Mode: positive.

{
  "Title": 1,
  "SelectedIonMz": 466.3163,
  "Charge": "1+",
  "peak_list": {"158.0807": [7, "C7H12NO3+"], "159.1193": 11, "169.1046": 14, "183.1159": 9, "185.1304": 10, "210.1384": 9, "319.2409": 25, "337.2520": [34, "C24H33O+"], "338.2560": 12, "412.2827": [100, "C23H40O6+•"], "413.2892": [32, "C23H41O6+"], "430.2938": 50, "431.2951": 10, "448.3058": [9, "C26H42NO5+"]}
}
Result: The ion is C26H44NO6+. Likely class: Steroids and steroid derivatives. Confidence 1.00. Retention 327 s.

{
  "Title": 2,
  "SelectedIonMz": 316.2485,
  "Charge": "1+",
  "peak_list": {"77.0067": 4, "85.0284": [41, "C4H5O2+"], "86.0334": 2, "94.0318": 4, "118.9200": 1, "144.1015": [3, "C7H14NO2+"], "155.1433": [3, "C10H19O+"], "257.1748": [9, "C14H25O4+"], "258.1865": 2, "316.2489": [100, "precursor"]}
}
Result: Lipid: CAR 10:0 (C17H33NO4, [M+H]+). Retention 333 s.

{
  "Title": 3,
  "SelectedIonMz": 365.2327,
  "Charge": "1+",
  "peak_list": {"107.0486": [40, "C7H7O+"], "121.0647": [100, "C8H9O+"], "122.0687": 12, "125.0588": [17, "C7H9O2+"], "131.0699": [16, "C6H11O3+"], "134.1039": 12, "149.0580": 71, "151.1114": [25, "C10H15O+"], "175.0762": [19, "C11H11O2+"], "177.0773": 12, "179.1067": [12, "C11H15O2+"], "181.0876": 40, "331.1863": 15, "345.2061": 14}
}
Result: The ion is C21H33O5+. Confidence 0.93. Retention 348 s.

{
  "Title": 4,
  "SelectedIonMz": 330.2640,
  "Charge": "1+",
  "peak_list": {"85.0282": [79, "C4H5O2+"], "85.1024": 4, "103.0742": 4, "117.0833": 3, "121.0640": [4, "C8H9O+"], "143.0872": 4, "144.1040": 11, "145.0987": 6, "161.0993": 4, "170.1641": 3, "173.0992": 4, "245.1184": 4, "271.1915": [13, "C15H27O4+"], "330.2652": [100, "precursor"]}
}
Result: The ion is C18H36NO4+. Likely class: Fatty Acyls. Confidence 0.97. Retention 351 s.

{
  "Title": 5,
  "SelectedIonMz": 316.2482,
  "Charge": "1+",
  "peak_list": {"85.0284": [36, "C4H5O2+"], "86.0316": 1, "144.1005": 2, "155.1441": [3, "C10H19O+"], "257.1747": [9, "C14H25O4+"], "258.1808": 2, "316.2485": [100, "precursor"]}
}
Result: The ion is C17H34NO4+. Likely class: Fatty Acyls. Confidence 1.00. Retention 334 s.

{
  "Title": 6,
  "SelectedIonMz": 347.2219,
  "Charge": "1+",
  "peak_list": {"137.0954": [12, "C9H13O+"], "149.0978": 9, "165.0916": [83, "C10H13O2+"], "177.0936": 12, "177.1279": [16, "C12H17O+"], "199.1114": [8, "C14H15O+"], "203.1069": [31, "C13H15O2+"], "204.1099": 8, "205.1199": 15, "217.1223": [18, "C14H17O2+"], "311.2063": 20, "329.2114": [58, "C21H29O3+"], "330.2178": 9, "347.2222": [100, "precursor"]}
}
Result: C21H31O4+; most likely C21H30O4 as [M+H]+. No structure assigned. Confidence 0.93. Retention 339 s.
Structure candidates for C21H30O4 [M+H]+, most likely first: Cc1c(C)c2c(c(C)c1O)C=CC(C)(CCCC(C)CCC(=O)O)O2 (in silico) 13% | other 87%

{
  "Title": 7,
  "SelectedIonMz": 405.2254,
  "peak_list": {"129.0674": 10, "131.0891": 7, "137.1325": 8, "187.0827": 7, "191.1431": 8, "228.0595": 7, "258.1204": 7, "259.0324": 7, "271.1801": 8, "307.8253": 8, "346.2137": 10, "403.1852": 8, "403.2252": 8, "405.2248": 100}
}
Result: Unknown. Retention 350 s.

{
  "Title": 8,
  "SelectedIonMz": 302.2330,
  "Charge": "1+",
  "peak_list": {"85.0287": [41, "C4H5O2+"], "86.0297": 5, "109.1046": 3, "111.0464": 3, "127.0268": 3, "175.1498": 4, "181.0527": 4, "207.0521": 3, "230.0487": 4, "243.1586": [17, "C13H23O4+"], "244.1625": 3, "269.1904": 3, "295.1234": 3, "302.2340": [100, "precursor"]}
}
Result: The ion is C16H32NO4+. Likely class: Fatty Acyls. Confidence 0.99. Retention 285 s.

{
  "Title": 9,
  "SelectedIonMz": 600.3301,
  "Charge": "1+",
  "peak_list": {"86.0962": [5, "C5H12N+"], "104.1071": [39, "C5H14NO+"], "125.0001": [10, "C2H6O4P+"], "166.0625": [4, "C5H13NO3P+"], "184.0742": [100, "C5H15NO4P+"], "185.0768": 5, "564.3102": [26, "C30H47NO7P+"], "565.3130": 9, "566.3231": 16, "567.3318": 4, "582.3218": 21, "583.3271": 6, "584.3354": 15, "600.3354": [6, "precursor"]}
}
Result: Lipid LPC 22:6;O2 (C30H50NO9P, [M+H]+); chains and positions are not fixed. Confidence 0.92. Retention 330 s.

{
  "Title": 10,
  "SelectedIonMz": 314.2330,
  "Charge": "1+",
  "peak_list": {"79.0572": 9, "85.0282": [78, "C4H5O2+"], "86.0975": [5, "C5H12N+"], "107.0489": [5, "C7H7O+"], "171.1491": 7, "179.0682": 9, "212.2011": [93, "C13H26NO+"], "213.2032": 11, "237.1114": 8, "255.1591": [17, "C14H23O4+"], "297.0069": 5, "297.1218": 5, "312.2224": 8, "314.2343": [100, "precursor"]}
}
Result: The ion is C17H32NO4+. Likely class: Fatty Acyls. Confidence 0.97. Retention 302 s.

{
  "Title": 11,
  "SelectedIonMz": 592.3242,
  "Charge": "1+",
  "peak_list": {"86.0966": 3, "104.1068": [33, "C5H14NO+"], "105.1128": 3, "124.9997": [22, "C2H6O4P+"], "184.0734": [100, "C5H15NO4P+"], "185.0747": 9, "556.3043": [9, "C28H47NO8P+"], "572.2894": 5, "574.3080": 4, "575.3294": 7, "590.3101": 19, "592.3224": [31, "precursor"]}
}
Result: C28H51NO10P+; most likely C28H50NO10P as [M+H]+. No structure assigned. Likely class: Fatty Acyls. Confidence 0.93. Retention 307 s.
Structure candidates for C28H50NO10P [M+H]+, most likely first: 2-(prostaglandin E2)-glycero-3-phosphocholine, CCCCCC(O)C=CC1C(O)CC(=O)C1CC=CCCCC(=O)OC(CO)COP(=O)([O-])OCC[N+](C)(C)C 25% | 2-(prostaglandin H2)-glycero-3-phosphocholine, CCCCCC(O)C=CC1C2CC(OO2)C1CC=CCCCC(=O)OC(CO)COP(=O)([O-])OCC[N+](C)(C)C 20% | other 55%

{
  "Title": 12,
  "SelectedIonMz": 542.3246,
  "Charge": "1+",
  "peak_list": {"86.0970": [10, "C5H12N+"], "104.1074": [43, "C5H14NO+"], "124.9991": [20, "C2H6O4P+"], "131.0841": 8, "151.0163": [8, "C4H8O4P+"], "161.0742": 7, "172.1233": 9, "184.0741": [100, "C5H15NO4P+"], "287.0368": 7, "302.0504": 7, "427.1595": 9, "480.9933": 7, "540.3060": 33, "542.3282": [34, "precursor"]}
}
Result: lysophosphatidylcholine; LPC 20:5; C28H48NO7P; [M+H]+. Retention 366 s.

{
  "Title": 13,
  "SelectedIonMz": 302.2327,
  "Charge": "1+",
  "peak_list": {"85.0284": [32, "C4H5O2+"], "123.0776": 1, "133.1010": [1, "C10H13+"], "144.1017": [4, "C7H14NO2+"], "159.1191": 1, "175.0819": 1, "205.0871": 1, "231.0918": 2, "241.1900": 1, "243.1609": 12, "244.1692": 2, "259.1268": 1, "283.1766": 2, "302.2340": [100, "precursor"]}
}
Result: C16H32NO4+; most likely C16H31NO4 as [M+H]+. No structure assigned. Likely class: Fatty Acyls. Confidence 0.90. Retention 284 s.

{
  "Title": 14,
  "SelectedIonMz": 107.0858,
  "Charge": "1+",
  "peak_list": {"79.0539": [6, "C6H7+"], "91.0551": [21, "C7H7+"], "95.0509": 3, "105.0698": 14, "107.0854": [100, "precursor"]}
}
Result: The ion is C8H11+. May be an in-source fragment. Confidence 0.98. Retention 289 s.

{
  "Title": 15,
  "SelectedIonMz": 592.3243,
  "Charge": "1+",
  "peak_list": {"86.0963": [9, "C5H12N+"], "104.1070": [36, "C5H14NO+"], "110.0700": 4, "125.0004": [10, "C2H6O4P+"], "181.0852": 3, "184.0728": [100, "C5H15NO4P+"], "185.0759": 13, "441.1450": 3, "556.3160": 5, "572.3000": 3, "574.3248": 8, "576.3170": 5, "590.3089": 9, "592.3217": [32, "precursor"]}
}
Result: C28H51NO10P+; most likely C28H50NO10P as [M+H]+. No structure assigned. Likely class: Fatty Acyls. Confidence 0.93. Retention 319 s.
Structure candidates for C28H50NO10P [M+H]+, most likely first: 2-(prostaglandin E2)-glycero-3-phosphocholine, CCCCCC(O)C=CC1C(O)CC(=O)C1CC=CCCCC(=O)OC(CO)COP(=O)([O-])OCC[N+](C)(C)C 25% | 2-(prostaglandin H2)-glycero-3-phosphocholine, CCCCCC(O)C=CC1C2CC(OO2)C1CC=CCCCC(=O)OC(CO)COP(=O)([O-])OCC[N+](C)(C)C 20% | other 55%

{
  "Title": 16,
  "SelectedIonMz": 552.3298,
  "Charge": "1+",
  "peak_list": {"86.0965": [10, "C5H12N+"], "104.1058": 17, "124.9995": [6, "C2H6O4P+"], "135.0434": 4, "184.0727": [100, "C5H15NO4P+"], "185.0764": 5, "197.0803": [5, "C10H13O4+"], "331.1784": 4, "434.2320": [5, "C20H37NO7P+"], "504.1919": 5, "528.2463": 4, "534.3253": 13, "550.5168": 4, "552.3295": [87, "precursor"]}
}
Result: The ion is C26H51NO9P+. Confidence 0.98. Retention 318 s.

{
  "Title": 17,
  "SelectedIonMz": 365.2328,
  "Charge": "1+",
  "peak_list": {"99.0427": 26, "107.0499": [49, "C7H7O+"], "121.0642": [100, "C8H9O+"], "131.0730": 17, "149.0603": [86, "C9H9O2+"], "151.1110": [37, "C10H15O+"], "166.1647": 13, "175.0768": 12, "175.1322": [14, "C9H19O3+"], "181.0850": 17, "187.0737": 15, "217.0728": 13, "235.1651": 24, "365.2299": [21, "precursor"]}
}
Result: The ion is C21H33O5+. Confidence 0.96. Retention 349 s.

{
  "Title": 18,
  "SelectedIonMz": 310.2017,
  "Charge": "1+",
  "peak_list": {"79.0540": [1, "C6H7+"], "85.0288": [34, "C4H5O2+"], "111.0446": 1, "121.1028": 3, "131.0863": [2, "C10H11+"], "144.1038": 1, "149.0967": [7, "C10H13O+"], "167.1102": 2, "251.0942": 1, "251.1277": [12, "C14H19O4+"], "252.1320": 2, "310.2022": [100, "precursor"]}
}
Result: The ion is C17H28NO4+. Likely class: Fatty Acyls. Confidence 1.00. Retention 273 s.

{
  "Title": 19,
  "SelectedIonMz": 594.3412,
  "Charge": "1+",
  "peak_list": {"86.0986": 11, "104.1076": [33, "C5H14NO+"], "124.9982": 10, "184.0728": [100, "C5H15NO4P+"], "241.0365": 5, "358.2748": 5, "421.3085": [9, "C22H46O5P+"], "574.3088": 12, "575.3187": 5, "576.3284": [7, "C28H51NO9P+"], "577.3194": 5, "591.3243": 6, "592.3248": 21, "594.3395": [38, "precursor"]}
}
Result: The ion is C28H53NO10P+. Confidence 0.99. Retention 286 s.

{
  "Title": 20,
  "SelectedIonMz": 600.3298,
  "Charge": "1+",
  "peak_list": {"86.0960": [5, "C5H12N+"], "104.1074": [36, "C5H14NO+"], "125.0005": [6, "C2H6O4P+"], "184.0736": [100, "C5H15NO4P+"], "299.1407": [8, "C15H24O4P+"], "474.2203": 5, "546.2985": [5, "C30H45NO6P+"], "564.3094": [79, "C30H47NO7P+"], "565.3110": 27, "566.3119": 8, "582.3190": [51, "C30H49NO8P+"], "583.3208": 18, "598.3137": 15, "600.3276": [12, "precursor"]}
}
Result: Lipid LPC 22:6;O2 (C30H50NO9P, [M+H]+); chains and positions are not fixed. Confidence 0.90. Retention 318 s.

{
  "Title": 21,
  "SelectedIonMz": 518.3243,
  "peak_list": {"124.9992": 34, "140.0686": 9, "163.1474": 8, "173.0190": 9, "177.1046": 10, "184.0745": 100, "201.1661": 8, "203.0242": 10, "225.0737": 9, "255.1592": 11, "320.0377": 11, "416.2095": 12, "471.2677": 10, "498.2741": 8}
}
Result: Not annotated. Retention 364 s.

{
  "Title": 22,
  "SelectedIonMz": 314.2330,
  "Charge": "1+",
  "peak_list": {"83.0850": 1, "85.0286": [28, "C4H5O2+"], "94.0339": 2, "135.1176": [3, "C10H15+"], "144.1020": [2, "C7H14NO2+"], "153.1267": [2, "C10H17O+"], "189.0846": 1, "189.1260": 1, "231.1415": 1, "255.1578": 7, "256.1610": 2, "267.1378": 1, "312.2206": 3, "314.2336": [100, "precursor"]}
}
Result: CAR 10:1, C17H31NO4, [M+H]+; acylcarnitine by its class-specific fragments. Retention 310 s.

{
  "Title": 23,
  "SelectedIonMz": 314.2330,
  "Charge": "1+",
  "peak_list": {"85.0285": [41, "C4H5O2+"], "135.1161": [3, "C10H15+"], "144.1022": [2, "C7H14NO2+"], "153.1276": [3, "C10H17O+"], "255.1603": 10, "256.1651": 2, "314.2339": [100, "precursor"]}
}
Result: Fragments are those of a acylcarnitine. Mass fits CAR 10:1, C17H31NO4, as [M+H]+. Retention 309 s.

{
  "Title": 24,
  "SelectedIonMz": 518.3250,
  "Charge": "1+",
  "peak_list": {"86.0962": [9, "C5H12N+"], "104.1067": [19, "C5H14NO+"], "125.0001": [16, "C2H6O4P+"], "135.1124": 9, "175.1113": [9, "C12H15O+"], "184.0720": 100, "199.1265": 9, "217.1157": 9, "265.2097": 10, "300.1955": 12, "375.2325": 9, "386.1915": 11, "478.7467": 9, "518.3269": [67, "precursor"]}
}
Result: Level 3: LPC 18:3 | C26H48NO7P | [M+H]+. Retention 353 s.

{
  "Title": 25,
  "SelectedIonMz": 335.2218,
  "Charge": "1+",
  "peak_list": {"93.0722": 20, "119.0830": 16, "123.0796": [25, "C8H11O+"], "143.0844": 16, "145.1007": [18, "C11H13+"], "147.1175": [25, "C11H15+"], "165.1272": [18, "C11H17O+"], "171.1188": 25, "179.1463": 38, "189.1276": [33, "C13H17O+"], "207.1376": [100, "C13H19O2+"], "299.2054": 25, "317.2108": [52, "C20H29O3+"], "335.2186": [19, "precursor"]}
}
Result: The ion is C20H31O4+. Confidence 1.00. Retention 360 s.

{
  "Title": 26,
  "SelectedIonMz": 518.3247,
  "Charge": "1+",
  "peak_list": {"86.0974": [16, "C5H12N+"], "104.1057": 27, "124.9991": [12, "C2H6O4P+"], "159.1150": 4, "166.0631": [6, "C5H13NO3P+"], "179.0992": 4, "184.0736": [100, "C5H15NO4P+"], "185.0768": 8, "186.0765": 7, "497.3260": 7, "500.3119": 9, "515.3417": 5, "516.3126": 6, "518.3264": [57, "precursor"]}
}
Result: Fragments are those of a lysophosphatidylcholine. Mass fits LPC 18:3, C26H48NO7P, as [M+H]+. Retention 352 s.

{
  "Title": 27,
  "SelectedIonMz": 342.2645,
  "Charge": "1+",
  "peak_list": {"85.0284": [42, "C4H5O2+"], "240.2327": [100, "C15H30NO+"], "241.2368": 15, "283.1912": [11, "C16H27O4+"], "342.2652": [80, "precursor"]}
}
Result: The ion is C19H36NO4+. Likely class: Fatty Acyls. Confidence 1.00. Retention 360 s.

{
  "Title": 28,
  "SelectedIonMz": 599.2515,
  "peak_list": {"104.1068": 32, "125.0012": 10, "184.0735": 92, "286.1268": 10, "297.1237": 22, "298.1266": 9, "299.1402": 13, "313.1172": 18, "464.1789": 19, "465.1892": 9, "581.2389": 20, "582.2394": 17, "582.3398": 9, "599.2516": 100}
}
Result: No confident match or formula. Retention 363 s.

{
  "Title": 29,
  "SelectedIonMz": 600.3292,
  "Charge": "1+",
  "peak_list": {"104.1073": [24, "C5H14NO+"], "125.0006": [12, "C2H6O4P+"], "184.0736": [100, "C5H15NO4P+"], "185.0761": 6, "299.1396": 8, "564.3127": 22, "565.3109": 9, "566.3265": 22, "567.3275": 5, "582.3171": 19, "583.3178": 5, "584.3312": 18, "585.3397": 6, "600.3275": [11, "precursor"]}
}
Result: Lipid LPC 22:6;O2 (C30H50NO9P, [M+H]+); chains and positions are not fixed. Confidence 0.91. Retention 335 s.

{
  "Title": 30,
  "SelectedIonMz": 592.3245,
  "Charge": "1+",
  "peak_list": {"86.0965": [8, "C5H12N+"], "87.0995": 5, "104.1063": [26, "C5H14NO+"], "124.9991": [14, "C2H6O4P+"], "184.0738": [100, "C5H15NO4P+"], "185.0804": [10, "C9H13O4+"], "187.1049": 5, "408.1770": 5, "412.1717": 5, "556.3058": 5, "558.3198": 6, "574.3221": 9, "590.3078": 6, "592.3277": [70, "precursor"]}
}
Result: C28H51NO10P+; most likely C28H50NO10P as [M+H]+. No structure assigned. Likely class: Fatty Acyls. Confidence 0.92. Retention 330 s.
Structure candidates for C28H50NO10P [M+H]+, most likely first: 2-(prostaglandin E2)-glycero-3-phosphocholine, CCCCCC(O)C=CC1C(O)CC(=O)C1CC=CCCCC(=O)OC(CO)COP(=O)([O-])OCC[N+](C)(C)C 25% | 2-(prostaglandin H2)-glycero-3-phosphocholine, CCCCCC(O)C=CC1C2CC(OO2)C1CC=CCCCC(=O)OC(CO)COP(=O)([O-])OCC[N+](C)(C)C 20% | other 55%

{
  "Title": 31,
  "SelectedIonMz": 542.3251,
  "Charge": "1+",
  "peak_list": {"104.1075": [22, "C5H14NO+"], "127.0036": [12, "C5H3O4+"], "131.0897": 12, "184.0722": [100, "C9H12O4+•"], "185.0793": 36, "186.0762": [64, "C8H12NO4+"], "383.2577": [21, "C25H35O3+"], "384.2628": 14, "478.7499": 12, "520.3328": 13, "521.3307": 42, "539.1171": 14, "540.1225": 21, "542.3257": [32, "precursor"]}
}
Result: Level 3: LPC 20:5 | C28H48NO7P | [M+H]+. Retention 367 s.

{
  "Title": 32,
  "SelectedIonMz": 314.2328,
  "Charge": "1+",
  "peak_list": {"81.0718": 4, "85.0281": [53, "C4H5O2+"], "86.0959": 3, "153.1269": [3, "C10H17O+"], "156.1400": 3, "157.0492": [10, "C7H9O4+"], "184.0724": 3, "212.2019": [72, "C13H26NO+"], "213.2041": 6, "255.1598": [28, "C14H23O4+"], "255.2143": 3, "261.0727": 3, "281.1259": 3, "314.2334": [100, "precursor"]}
}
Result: The ion is C17H32NO4+. Likely class: Fatty Acyls. Confidence 0.90. Retention 302 s.

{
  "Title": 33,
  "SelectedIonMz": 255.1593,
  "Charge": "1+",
  "peak_list": {"109.1017": [9, "C8H13+"], "125.0979": 4, "135.0813": [5, "C9H11O+"], "137.0966": [6, "C9H13O+"], "139.0759": [7, "C8H11O2+"], "149.1331": [9, "C11H17+"], "151.1491": [5, "C11H19+"], "167.1434": [8, "C11H19O+"], "191.1431": 4, "193.1580": [6, "C13H21O+"], "195.1386": [100, "C12H19O2+"], "196.1426": 15, "255.1609": [37, "precursor"]}
}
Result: The ion is C14H23O4+. Confidence 0.99. Retention 343 s.

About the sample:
Species: Homo sapiens
MS platform: maXis 4G
Study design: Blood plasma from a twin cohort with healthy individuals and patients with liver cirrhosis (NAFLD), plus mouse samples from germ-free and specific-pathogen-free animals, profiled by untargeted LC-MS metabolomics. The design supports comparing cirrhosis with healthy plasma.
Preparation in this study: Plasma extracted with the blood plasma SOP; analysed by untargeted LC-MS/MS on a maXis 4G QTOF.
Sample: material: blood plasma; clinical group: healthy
Data set: Nobel twin study blood plasma
